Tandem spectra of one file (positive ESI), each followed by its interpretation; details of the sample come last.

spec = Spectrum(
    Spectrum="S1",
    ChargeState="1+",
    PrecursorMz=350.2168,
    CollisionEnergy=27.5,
    msms=[(55.055,8,"C4H7+"),(67.055,10,"C5H7+"),(69.034,4,"C4H5O+"),(69.071,10,"C5H9+"),(79.055,17,"C6H7+"),(81.071,10,"C6H9+"),(85.029,15,"C4H5O2+"),(91.055,16,"C7H7+"),(93.070,91,"C7H9+"),(95.050,5,"C6H7O+"),(95.086,22,"C7H11+"),(97.065,90,"C6H9O+"),(100.112,10),(105.070,7,"C8H9+"),(107.086,100,"C8H11+"),(109.101,10,"C8H13+"),(135.117,74,"C10H15+"),(153.127,19,"C10H17O+ (loss of C6H15NO6)"),(169.013,5,"C7H5O5+ (loss of C9H27NO2)"),(277.229,7)]
)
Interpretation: Composition C16H32NO7+; not identified further. Estimated probability 1.00.

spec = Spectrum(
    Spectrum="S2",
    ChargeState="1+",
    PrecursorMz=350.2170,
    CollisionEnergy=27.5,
    msms=[(55.055,9,"C4H7+"),(67.055,8,"C5H7+"),(69.034,5,"C4H5O+"),(69.071,5,"C5H9+"),(71.050,9,"C4H7O+"),(79.055,5,"C6H7+"),(81.070,24,"C6H9+"),(83.086,12,"C6H11+"),(85.029,24,"C4H5O2+"),(91.055,4,"C7H7+"),(93.070,43,"C7H9+"),(95.086,38,"C7H11+"),(97.029,4,"C5H5O2+"),(97.065,21,"C6H9O+"),(107.086,59,"C8H11+"),(109.101,38,"C8H13+"),(123.008,10),(123.117,18,"C9H15+"),(127.039,4,"C6H7O3+"),(135.117,100,"C10H15+"),(145.050,5,"C6H9O4+"),(147.044,5,"C9H7O2+"),(153.127,54,"C10H17O+ (loss of C6H15NO6)"),(169.013,15,"C7H5O5+ (loss of C9H27NO2)"),(171.138,57,"C10H19O2+ (loss of C6H13NO5)")]
)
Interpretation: C16H32NO7+; most likely C16H28O7 as [M+NH4]+. No structure assigned. Estimated probability 0.97.

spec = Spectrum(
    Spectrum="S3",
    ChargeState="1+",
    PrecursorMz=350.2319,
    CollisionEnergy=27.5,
    msms=[(55.055,6,"C4H7+"),(58.066,12,"C3H8N+"),(60.045,5,"C2H6NO+"),(67.055,9,"C5H7+"),(68.050,12,"C4H6N+"),(69.071,9,"C5H9+"),(71.050,7,"C4H7O+"),(79.055,9,"C6H7+"),(81.070,11,"C6H9+"),(82.066,7,"C5H8N+"),(84.081,9,"C5H10N+"),(86.097,4,"C5H12N+"),(91.055,6,"C7H7+"),(93.070,8,"C7H9+"),(95.086,5,"C7H11+"),(96.081,100,"C6H10N+"),(97.089,6),(105.070,5,"C8H9+"),(107.086,5,"C8H11+"),(112.076,23,"C6H10NO+"),(124.076,6,"C7H10NO+"),(128.107,7,"C7H14NO+"),(138.091,25,"C8H12NO+"),(273.184,10,"C18H25O2+ (loss of C2H7NO2)"),(290.211,9,"C18H28NO2+ (loss of C2H4O2)"),(291.194,6),(308.221,6),(350.233,38,"C20H32NO4+ precursor")]
)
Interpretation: Composition C20H32NO4+; not identified further. Estimated probability 1.00.

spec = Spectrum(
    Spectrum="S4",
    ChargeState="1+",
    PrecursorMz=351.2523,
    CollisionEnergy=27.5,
    msms=[(55.055,19,"C4H7+"),(67.055,54,"C5H7+"),(69.071,18,"C5H9+"),(79.055,63,"C6H7+"),(81.070,54,"C6H9+"),(91.055,51,"C7H7+"),(93.070,93,"C7H9+"),(95.086,39,"C7H11+"),(105.070,52,"C8H9+"),(107.086,52,"C8H11+"),(109.101,17,"C8H13+"),(119.086,50,"C9H11+"),(121.101,42,"C9H13+"),(131.086,19,"C10H11+"),(133.101,44,"C10H13+"),(135.117,42,"C10H15+"),(145.101,20,"C11H13+"),(147.117,48,"C11H15+"),(149.132,27,"C11H17+"),(159.117,18,"C12H15+ (loss of C9H20O4)"),(161.132,34,"C12H17+ (loss of C9H18O4)"),(171.117,14,"C13H15+ (loss of C8H20O4)"),(175.148,17,"C13H19+ (loss of C8H16O4)"),(185.132,14,"C14H17+ (loss of C7H18O4)"),(241.195,36,"C18H25+ (loss of C3H10O4)"),(259.205,92,"C18H27O+ (loss of C3H8O3)"),(277.216,21,"C18H29O2+ (loss of C3H6O2)"),(351.253,100,"C21H35O4+ precursor")]
)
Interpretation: Composition C21H35O4+; not identified further. Estimated probability 1.00.

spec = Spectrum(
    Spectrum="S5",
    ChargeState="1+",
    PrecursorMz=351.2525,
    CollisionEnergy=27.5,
    msms=[(55.055,22,"C4H7+"),(57.034,18,"C3H5O+"),(67.055,59,"C5H7+"),(69.071,19,"C5H9+"),(71.086,50,"C5H11+"),(79.055,48,"C6H7+"),(81.070,58,"C6H9+"),(83.086,13,"C6H11+"),(91.055,36,"C7H7+"),(93.070,66,"C7H9+"),(95.050,15,"C6H7O+"),(95.086,42,"C7H11+"),(97.065,12,"C6H9O+"),(99.081,33,"C6H11O+"),(105.070,26,"C8H9+"),(107.086,35,"C8H11+"),(109.101,19,"C8H13+"),(119.086,23,"C9H11+"),(121.101,27,"C9H13+"),(133.101,16,"C10H13+"),(135.117,36,"C10H15+"),(147.117,13,"C11H15+"),(149.132,13,"C11H17+"),(151.112,22,"C10H15O+"),(161.133,14,"C12H17+ (loss of C9H18O4)"),(179.143,100,"C12H19O+ (loss of C9H16O3)"),(277.216,45,"C18H29O2+ (loss of C3H6O2)"),(351.253,64,"C21H35O4+ precursor")]
)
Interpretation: Composition C21H35O4+; not identified further. Estimated probability 1.00.

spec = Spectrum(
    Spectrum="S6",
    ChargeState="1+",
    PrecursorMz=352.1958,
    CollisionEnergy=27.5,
    msms=[(55.055,4,"C4H7+"),(57.034,7,"C3H5O+"),(67.055,15,"C5H7+"),(81.070,58,"C6H9+"),(85.029,6,"C4H5O2+"),(99.081,100,"C6H11O+"),(109.101,32,"C8H13+"),(137.096,8,"C9H13O+"),(155.107,58,"C9H15O2+ (loss of C6H15NO6)"),(155.143,17,"C10H19O+ (loss of C5H11NO7)"),(173.117,23,"C9H17O3+ (loss of C6H13NO5)"),(173.154,5)]
)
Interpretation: Level 3: related to the [M+NH4]+ ion of [(2S,3R,4S,5S,6R)-3,4,5-trihydroxy-6-(hydroxymethyl)oxan-2-yl] (2E,6E)-8-hydroxy-2,6-dimethylocta-2,6-dienoate, CC(=CCO)CCC=C(C)C(=O)OC1OC(CO)C(O)C(O)C1O, with -C (-12.0000 Da). (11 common, 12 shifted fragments) Likely C15H26O8, observed as [M+NH4]+. Treat the relationship as a lead only.

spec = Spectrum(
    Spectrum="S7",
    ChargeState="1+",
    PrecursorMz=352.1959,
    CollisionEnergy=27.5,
    msms=[(55.055,5,"C4H7+"),(57.034,8,"C3H5O+"),(57.071,11,"C4H9+"),(67.055,15,"C5H7+"),(81.070,62,"C6H9+"),(85.029,9,"C4H5O2+"),(99.081,100,"C6H11O+"),(109.101,33,"C8H13+"),(127.112,4,"C8H15O+"),(137.096,7,"C9H13O+"),(137.132,7,"C10H17+"),(155.107,61,"C9H15O2+ (loss of C6H15NO6)"),(155.143,44,"C10H19O+ (loss of C5H11NO7)"),(173.117,27,"C9H17O3+ (loss of C6H13NO5)"),(173.153,15,"C10H21O2+ (loss of C5H9NO6)")]
)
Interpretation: C15H30NO8+; most likely C15H26O8 as [M+NH4]+. No structure assigned. Estimated probability 0.99.

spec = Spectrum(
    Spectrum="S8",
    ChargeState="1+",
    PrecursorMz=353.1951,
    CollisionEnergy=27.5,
    msms=[(69.034,23,"C4H5O+"),(69.070,13,"C5H9+"),(81.071,8,"C6H9+"),(85.029,17,"C4H5O2+"),(91.055,14,"C7H7+"),(93.070,14,"C7H9+"),(95.086,14,"C7H11+"),(97.029,12,"C5H5O2+"),(105.070,17,"C8H9+"),(107.086,53,"C8H11+"),(119.086,36,"C9H11+"),(121.065,11,"C8H9O+"),(121.101,30,"C9H13+"),(127.039,10,"C6H7O3+"),(131.085,15,"C10H11+"),(133.101,31,"C10H13+"),(135.080,16,"C9H11O+"),(135.117,14,"C10H15+"),(145.101,11,"C11H13+"),(147.044,8,"C9H7O2+"),(147.117,28,"C11H15+"),(149.132,39,"C11H17+"),(173.132,38,"C13H17+ (loss of C6H12O6)"),(175.148,37,"C13H19+ (loss of C6H10O6)"),(191.143,100,"C13H19O+ (loss of C6H10O5)"),(289.033,13),(291.050,16),(353.195,25,"C19H29O6+ precursor")]
)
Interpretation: Composition C19H29O6+; not identified further. Estimated probability 0.99.

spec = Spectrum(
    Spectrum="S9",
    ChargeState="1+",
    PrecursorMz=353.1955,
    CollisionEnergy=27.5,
    msms=[(67.055,15,"C5H7+"),(69.034,30,"C4H5O+"),(69.071,19,"C5H9+"),(71.050,18,"C4H7O+"),(79.055,14,"C6H7+"),(81.071,27,"C6H9+"),(85.029,77,"C4H5O2+"),(91.055,43,"C7H7+"),(93.070,25,"C7H9+"),(95.086,22,"C7H11+"),(97.029,19,"C5H5O2+"),(105.070,52,"C8H9+"),(107.086,47,"C8H11+"),(119.049,23,"C8H7O+"),(119.086,51,"C9H11+"),(121.101,67,"C9H13+"),(131.086,61,"C10H11+"),(133.101,38,"C10H13+"),(135.080,19,"C9H11O+"),(135.117,58,"C10H15+"),(145.101,28,"C11H13+"),(147.044,54,"C9H7O2+"),(147.117,39,"C11H15+"),(159.118,15,"C12H15+ (loss of C7H14O6)"),(173.132,100,"C13H17+ (loss of C6H12O6)"),(175.148,63,"C13H19+ (loss of C6H10O6)"),(191.143,80,"C13H19O+ (loss of C6H10O5)"),(353.195,23,"C19H29O6+ precursor")]
)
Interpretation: Composition C19H29O6+; not identified further. Estimated probability 1.00.

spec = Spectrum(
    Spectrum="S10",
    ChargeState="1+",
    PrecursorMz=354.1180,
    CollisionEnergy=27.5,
    msms=[(85.029,4,"C4H5O2+"),(118.065,6,"C8H8N+"),(122.060,5,"C7H8NO+"),(146.060,15,"C9H8NO+"),(147.044,8,"C9H7O2+"),(164.071,6,"C9H10NO2+ (loss of C7H10O6)"),(174.055,100,"C10H8NO2+ (loss of C6H12O6)"),(192.065,49,"C10H10NO3+ (loss of C6H10O5)"),(354.118,54,"C16H20NO8+ precursor")]
)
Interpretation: Composition C16H20NO8+; not identified further. Estimated probability 1.00.

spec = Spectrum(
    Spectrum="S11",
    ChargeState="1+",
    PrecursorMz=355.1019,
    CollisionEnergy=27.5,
    msms=[(89.039,6,"C7H5+"),(117.034,7,"C8H5O+"),(135.044,16,"C8H7O2+"),(145.028,13,"C9H5O2+"),(163.039,100,"C9H7O3+ (loss of C7H12O6)"),(164.070,6),(182.081,5)]
)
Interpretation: Chlorogenic Acid, C16H18O9, [M+H]+, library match (level 2). SMILES O=C(C=Cc1ccc(O)c(O)c1)OC1CC(O)(C(=O)O)CC(O)C1O Ambiguous: Cryptochlorogenic acid (O=C(C=Cc1ccc(O)c(O)c1)OC1C(O)CC(O)(C(=O)O)CC1O) fits too. Compound class: Organooxygen compounds. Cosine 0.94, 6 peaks.

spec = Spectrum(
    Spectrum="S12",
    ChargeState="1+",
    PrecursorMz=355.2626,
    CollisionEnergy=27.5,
    msms=[(67.055,11,"C5H7+"),(69.071,21,"C5H9+"),(81.070,12,"C6H9+"),(95.086,44,"C7H11+"),(107.086,16,"C8H11+"),(109.101,33,"C8H13+"),(111.117,12,"C8H15+"),(119.086,21,"C9H11+"),(129.070,11,"C10H9+"),(131.086,18,"C10H11+"),(133.101,13,"C10H13+"),(143.085,41,"C11H11+"),(145.101,16,"C11H13+"),(157.101,16,"C12H13+ (loss of C12H22O2)"),(171.117,27,"C13H15+ (loss of C11H20O2)"),(173.132,17,"C13H17+ (loss of C11H18O2)"),(199.148,12,"C15H19+ (loss of C9H16O2)"),(213.164,98,"C16H21+ (loss of C8H14O2)"),(215.180,13,"C16H23+ (loss of C8H12O2)"),(225.164,12,"C17H21+ (loss of C7H14O2)"),(231.174,35,"C16H23O+ (loss of C8H12O)"),(239.179,27,"C18H23+ (loss of C6H12O2)"),(245.154,11,"C16H21O2+ (loss of C8H14)"),(259.169,31,"C17H23O2+ (loss of C7H12)"),(267.211,14,"C20H27+ (loss of C4H8O2)"),(285.185,12,"C19H25O2+ (loss of C5H10)"),(309.257,61,"C23H33+ (loss of CH2O2)"),(355.263,100,"C24H35O2+ precursor")]
)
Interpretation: Composition C24H35O2+; not identified further. Estimated probability 1.00.
Chance of each structure: Apocholic acid, CC(CCC(=O)O)C1CCC2=C3CCC4CC(O)CCC4(C)C3CC(O)C21C as [M+H-2H2O]+ (0.19); CC(C(=O)O)C1CCC2C3=CCC4C(C)(CCC(O)C4(C)C)C3=CCC21C as [M+H-H2O]+ (0.05); something else (0.76)

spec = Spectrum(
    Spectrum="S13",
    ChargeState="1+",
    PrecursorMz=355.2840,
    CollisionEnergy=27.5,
    msms=[(55.055,47,"C4H7+"),(57.034,18,"C3H5O+"),(57.071,8,"C4H9+"),(67.055,53,"C5H7+"),(69.071,58,"C5H9+"),(79.055,18,"C6H7+"),(81.071,63,"C6H9+"),(83.086,36,"C6H11+"),(91.055,9,"C7H7+"),(93.070,17,"C7H9+"),(95.086,54,"C7H11+"),(97.065,6,"C6H9O+"),(97.102,23,"C7H13+"),(105.070,8,"C8H9+"),(107.086,12,"C8H11+"),(109.101,22,"C8H13+"),(111.117,9,"C8H15+"),(119.086,7,"C9H11+"),(121.101,14,"C9H13+"),(123.117,9,"C9H15+"),(133.101,7,"C10H13+"),(135.117,9,"C10H15+"),(147.117,5,"C11H15+"),(149.133,7,"C11H17+"),(163.148,6,"C12H19+ (loss of C9H20O4)"),(263.237,8,"C18H31O+ (loss of C3H8O3)"),(337.273,11,"C21H37O3+ (loss of H2O)"),(355.284,100,"C21H39O4+ precursor")]
)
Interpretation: C21H39O4+; most likely C21H38O4 as [M+H]+. No structure assigned. Likely class: Fatty Acyls. Estimated probability 0.95.

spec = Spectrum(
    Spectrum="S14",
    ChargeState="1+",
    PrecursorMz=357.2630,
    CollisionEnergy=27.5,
    msms=[(55.055,38,"C4H7+"),(67.055,9,"C5H7+"),(69.071,18,"C5H9+"),(79.055,4,"C6H7+"),(81.070,28,"C6H9+"),(83.086,5,"C6H11+"),(93.070,9,"C7H9+"),(95.086,38,"C7H11+"),(97.102,100,"C7H13+"),(105.070,5,"C8H9+"),(107.086,7,"C8H11+"),(109.101,13,"C8H13+"),(119.086,5,"C9H11+"),(121.101,7,"C9H13+"),(123.044,6,"C7H7O2+"),(123.117,8,"C9H15+"),(125.096,18,"C8H13O+"),(137.060,7,"C8H9O2+"),(139.112,5,"C9H15O+"),(143.107,38,"C8H15O2+"),(147.044,4,"C9H7O2+"),(151.147,5,"C11H19+"),(165.128,4,"C11H17O+ (loss of C9H20O4)"),(189.112,14,"C9H17O4+ (loss of C11H20O)"),(205.086,10),(303.231,8,"C20H31O2+ (loss of 3 H2O)"),(321.242,25,"C20H33O3+ (loss of 2 H2O)"),(339.253,17,"C20H35O4+ (loss of H2O)")]
)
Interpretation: Composition C20H37O5+; not identified further. Estimated probability 0.99.

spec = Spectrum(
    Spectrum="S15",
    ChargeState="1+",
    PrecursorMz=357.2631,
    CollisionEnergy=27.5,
    msms=[(55.055,40,"C4H7+"),(67.055,5,"C5H7+"),(69.071,13,"C5H9+"),(69.914,6),(81.070,24,"C6H9+"),(83.086,5,"C6H11+"),(93.070,8,"C7H9+"),(95.086,40,"C7H11+"),(97.102,100,"C7H13+"),(105.070,7,"C8H9+"),(107.086,7,"C8H11+"),(109.101,12,"C8H13+"),(119.086,6,"C9H11+"),(121.101,7,"C9H13+"),(123.044,5,"C7H7O2+"),(123.117,9,"C9H15+"),(125.096,21,"C8H13O+"),(137.059,9,"C8H9O2+"),(139.112,7,"C9H15O+"),(143.107,47,"C8H15O2+"),(149.132,5,"C11H17+"),(151.148,5,"C11H19+"),(171.102,5,"C9H15O3+ (loss of C11H22O2)"),(189.112,15,"C9H17O4+ (loss of C11H20O)"),(205.086,7),(303.230,7),(321.242,23,"C20H33O3+ (loss of 2 H2O)"),(339.253,21,"C20H35O4+ (loss of H2O)")]
)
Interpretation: Composition C20H37O5+; not identified further. Estimated probability 0.99.

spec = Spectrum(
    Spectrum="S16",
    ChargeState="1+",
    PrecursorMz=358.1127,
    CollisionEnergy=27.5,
    msms=[(84.045,21,"C4H6NO+"),(107.049,12,"C7H7O+"),(117.034,9,"C8H5O+"),(119.034,9,"C4H7O4+"),(123.044,100,"C7H7O2+"),(131.049,12,"C9H7O+"),(133.028,12,"C8H5O2+"),(135.044,22,"C8H7O2+"),(148.076,10,"C9H10NO+"),(149.059,15,"C9H9O2+"),(151.039,10,"C8H7O3+"),(158.060,12,"C10H8NO+"),(163.039,69,"C9H7O3+ (loss of C6H13NO6)"),(164.070,10,"C9H10NO2+ (loss of C6H10O7)"),(165.079,29,"C9H11NO2+•"),(166.086,13,"C9H12NO2+ (loss of C6H8O7)"),(176.071,45,"C10H10NO2+ (loss of C5H10O7)"),(177.054,18,"C10H9O3+ (loss of C5H11NO6)"),(179.034,28,"C9H7O4+ (loss of C6H13NO5)"),(186.055,9,"C11H8NO2+ (loss of C4H12O7)"),(194.081,22,"C10H12NO3+ (loss of C5H8O6)"),(204.065,69,"C11H10NO3+ (loss of C4H10O6)"),(205.050,13,"C11H9O4+ (loss of C4H11NO5)"),(222.076,32,"C11H12NO4+ (loss of C4H8O5)"),(297.059,14),(340.103,41,"C15H18NO8+ (loss of H2O)"),(341.087,9,"C15H17O9+ (loss of NH3)"),(358.114,61,"C15H20NO9+ precursor")]
)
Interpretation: Composition C15H20NO9+; not identified further. Estimated probability 0.97.

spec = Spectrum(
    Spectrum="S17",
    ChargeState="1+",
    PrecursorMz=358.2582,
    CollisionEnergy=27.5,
    msms=[(55.055,33,"C4H7+"),(67.055,18,"C5H7+"),(69.034,9,"C4H5O+"),(69.071,10,"C5H9+"),(71.050,9,"C4H7O+"),(79.055,14,"C6H7+"),(81.071,39,"C6H9+"),(83.050,8,"C5H7O+"),(83.086,15,"C6H11+"),(91.054,10,"C7H7+"),(93.070,12,"C7H9+"),(95.086,11,"C7H11+"),(97.101,42,"C7H13+"),(105.070,12,"C8H9+"),(107.086,16,"C8H11+"),(111.044,26,"C6H7O2+"),(119.086,13,"C9H11+"),(121.101,12,"C9H13+"),(123.080,18,"C8H11O+"),(125.096,29,"C8H13O+"),(137.096,26,"C9H13O+"),(145.101,8,"C11H13+"),(189.112,27,"C9H17O4+ (loss of C10H19NO)"),(273.184,17),(291.165,8),(291.195,100,"C18H27O3+ (loss of CH9NO2)"),(309.206,10,"C18H29O4+ (loss of CH7NO)"),(323.221,12,"C19H31O4+ (loss of H2O + NH3)")]
)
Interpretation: C19H36NO5+; most likely C19H32O5 as [M+NH4]+. No structure assigned. Estimated probability 0.95.

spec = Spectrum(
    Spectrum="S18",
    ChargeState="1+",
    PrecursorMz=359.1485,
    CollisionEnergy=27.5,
    msms=[(121.029,6,"C7H5O2+"),(181.050,18,"C9H9O4+ (loss of C11H14O2)"),(195.080,6,"C14H11O+ (loss of C6H12O5)"),(221.096,7,"C16H13O+ (loss of C4H10O5)"),(223.075,7,"C15H11O2+ (loss of C5H12O4)"),(237.091,9,"C16H13O2+ (loss of C4H10O4)"),(238.098,7,"C16H14O2+•"),(240.078,10,"C15H12O3+•"),(249.091,6,"C17H13O2+ (loss of C3H10O4)"),(253.086,18,"C16H13O3+ (loss of C4H10O3)"),(253.122,6,"C17H17O2+ (loss of C3H6O4)"),(255.064,6,"C15H11O4+ (loss of C5H12O2)"),(255.101,7,"C16H15O3+ (loss of C4H8O3)"),(257.081,7,"C15H13O4+ (loss of C5H10O2)"),(265.086,6,"C17H13O3+ (loss of C3H10O3)"),(267.101,6,"C17H15O3+ (loss of C3H8O3)"),(269.081,10,"C16H13O4+ (loss of C4H10O2)"),(281.081,6,"C17H13O4+ (loss of C3H10O2)"),(281.117,8,"C18H17O3+ (loss of C2H6O3)"),(283.096,12,"C17H15O4+ (loss of C3H8O2)"),(298.083,7,"C17H14O5+•"),(300.099,15,"C17H16O5+•"),(313.107,63,"C18H17O5+ (loss of C2H6O)"),(313.143,47,"C19H21O4+ (loss of CH2O2)"),(327.122,26,"C19H19O5+ (loss of CH4O)"),(331.154,18,"C19H23O5+ (loss of CO)"),(341.138,40,"C20H21O5+ (loss of H2O)"),(359.148,100,"C20H23O6+ precursor")]
)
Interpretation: C20H23O6+; most likely C20H22O6 as [M+H]+. No structure assigned. Likely class: 2-arylbenzofuran flavonoids. Estimated probability 1.00.
Chance of each structure for C20H22O6 [M+H]+: COc1cc(-c2cc3cc(CCCO)cc(OC)c3o2)cc(OC)c1O (0.44); something else (0.56)

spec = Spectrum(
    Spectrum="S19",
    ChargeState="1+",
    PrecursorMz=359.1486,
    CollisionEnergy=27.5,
    msms=[(181.049,21,"C9H9O4+ (loss of C11H14O2)"),(195.080,8,"C14H11O+ (loss of C6H12O5)"),(221.096,9,"C16H13O+ (loss of C4H10O5)"),(223.075,10,"C15H11O2+ (loss of C5H12O4)"),(237.091,8,"C16H13O2+ (loss of C4H10O4)"),(238.098,8,"C16H14O2+•"),(240.078,10,"C15H12O3+•"),(249.091,7,"C17H13O2+ (loss of C3H10O4)"),(251.070,7),(252.078,6),(253.086,18,"C16H13O3+ (loss of C4H10O3)"),(253.122,7,"C17H17O2+ (loss of C3H6O4)"),(255.102,6,"C16H15O3+ (loss of C4H8O3)"),(257.080,7,"C15H13O4+ (loss of C5H10O2)"),(269.081,11,"C16H13O4+ (loss of C4H10O2)"),(281.081,6,"C17H13O4+ (loss of C3H10O2)"),(281.117,7,"C18H17O3+ (loss of C2H6O3)"),(283.096,13,"C17H15O4+ (loss of C3H8O2)"),(297.076,6,"C17H13O5+ (loss of C3H10O)"),(298.084,8,"C17H14O5+•"),(299.127,7,"C18H19O4+ (loss of C2H4O2)"),(300.099,15,"C17H16O5+•"),(313.107,74,"C18H17O5+ (loss of C2H6O)"),(313.143,47,"C19H21O4+ (loss of CH2O2)"),(327.122,26,"C19H19O5+ (loss of CH4O)"),(331.154,15,"C19H23O5+ (loss of CO)"),(341.138,38,"C20H21O5+ (loss of H2O)"),(359.148,100,"C20H23O6+ precursor")]
)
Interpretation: C20H23O6+; most likely C20H22O6 as [M+H]+. No structure assigned. Likely class: 2-arylbenzofuran flavonoids. Estimated probability 1.00.
Chance of each structure for C20H22O6 [M+H]+: COc1cc(-c2cc3cc(CCCO)cc(OC)c3o2)cc(OC)c1O (0.44); something else (0.56)

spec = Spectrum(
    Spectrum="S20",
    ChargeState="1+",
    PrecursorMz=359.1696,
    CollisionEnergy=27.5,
    msms=[(61.029,5,"C2H5O2+"),(69.034,10,"C4H5O+"),(72.082,4),(81.034,4,"C5H5O+"),(85.029,39,"C4H5O2+"),(91.054,5,"C7H7+"),(93.070,5,"C7H9+"),(97.029,12,"C5H5O2+"),(105.070,7,"C8H9+"),(107.086,55,"C8H11+"),(109.101,10,"C8H13+"),(123.044,8,"C7H7O2+"),(127.039,7,"C6H7O3+"),(133.101,23,"C10H13+"),(135.117,11,"C10H15+"),(137.096,7,"C9H13O+"),(145.049,10,"C6H9O4+"),(147.044,4,"C9H7O2+"),(151.112,5,"C10H15O+"),(161.096,7,"C11H13O+ (loss of C6H14O7)"),(163.039,18,"C9H7O3+ (loss of C8H20O5)"),(179.106,22,"C11H15O2+ (loss of C6H12O6)"),(181.049,7,"C9H9O4+ (loss of C8H18O4)"),(191.070,5,"C11H11O3+ (loss of C6H16O5)"),(197.117,100,"C11H17O3+ (loss of C6H10O5)"),(359.168,16,"C17H27O8+ precursor")]
)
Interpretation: C17H27O8+; most likely C17H26O8 as [M+H]+. No structure assigned. Estimated probability 0.98.
Chance of each structure for C17H26O8 [M+H]+: CC1(C)CC(OC2OC(CO)C(O)C(O)C2O)CC2(C)OC(=O)C=C12 (0.38); something else (0.62)

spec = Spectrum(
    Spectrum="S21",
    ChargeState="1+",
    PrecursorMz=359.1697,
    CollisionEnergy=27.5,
    msms=[(85.029,10,"C4H5O2+"),(86.097,6),(93.070,5,"C7H9+"),(105.070,7,"C8H9+"),(107.086,30,"C8H11+"),(119.086,4,"C9H11+"),(121.101,5,"C9H13+"),(133.101,16,"C10H13+"),(149.096,4,"C10H13O+"),(151.112,7,"C10H15O+"),(161.096,5,"C11H13O+ (loss of C6H14O7)"),(167.107,11,"C10H15O2+ (loss of C7H12O6)"),(179.107,15,"C11H15O2+ (loss of C6H12O6)"),(197.117,100,"C11H17O3+ (loss of C6H10O5)")]
)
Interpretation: C17H27O8+; most likely C17H26O8 as [M+H]+. No structure assigned. Estimated probability 0.97.

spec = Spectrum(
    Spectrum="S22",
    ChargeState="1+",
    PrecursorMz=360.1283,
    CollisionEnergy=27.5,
    msms=[(85.029,5,"C4H5O2+"),(149.023,100,"C8H5O3+"),(163.039,63,"C9H7O3+ (loss of C6H15NO6)"),(181.049,39,"C9H9O4+ (loss of C6H13NO5)")]
)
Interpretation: C15H22NO9+; most likely C15H18O9 as [M+NH4]+. No structure assigned. Likely class: Organooxygen compounds. Estimated probability 1.00.
Chance of each structure for C15H18O9 [M+NH4]+: COC(=O)c1ccccc1C(=O)OC1OC(CO)C(O)C(O)C1O (in silico) (0.15); something else (0.85)
